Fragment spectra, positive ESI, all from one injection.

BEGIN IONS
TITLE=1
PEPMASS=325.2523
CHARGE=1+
69.0702 15 C5H9+
95.0856 16 C7H11+
109.1013 21 C8H13+
123.1171 20 C9H15+
137.1328 15 C10H17+
145.1014 29 C11H13+
159.1170 39 C12H15+
197.1325 19 C15H17+
307.2385 20
325.2538 100 C23H33O+ precursor
END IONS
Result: Ion formula probably C23H33O+. Confidence 0.67. Retention 5.5 min.

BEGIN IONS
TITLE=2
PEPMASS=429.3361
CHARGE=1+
81.0700 38 C6H9+
95.0856 47 C7H11+
107.0856 29 C8H11+
109.1015 21 C8H13+
121.1013 28 C9H13+
123.1172 21 C9H15+
135.1170 19 C10H15+
149.1327 21 C11H17+
163.1483 100 C12H19+
177.1639 24 C13H21+
END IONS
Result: C28H45O3+; most likely C28H44O3 as [M+H]+. No structure assigned. Confidence 0.83. Retention 5.5 min.

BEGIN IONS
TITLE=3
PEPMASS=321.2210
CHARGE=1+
195.0809 13 C14H11O+
221.1328 46 C17H17+
223.1482 13 C17H19+
233.1329 22 C18H17+
237.1276 75 C17H17O+
239.1435 13 C17H19O+
261.1638 39 C20H21+
279.1740 23 C20H23O+
303.2103 29 C23H27+
321.2212 100 C23H29O+ precursor
END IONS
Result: The ion is C23H29O+. Confidence 0.98. Retention 5.5 min.

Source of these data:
Source given for the study: environmental samples
Instrument: Q Exactive
Preparation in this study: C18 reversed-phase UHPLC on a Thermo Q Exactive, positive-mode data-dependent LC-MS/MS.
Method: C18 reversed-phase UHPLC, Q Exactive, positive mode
Study: EMP 500 Metabolomics
Repository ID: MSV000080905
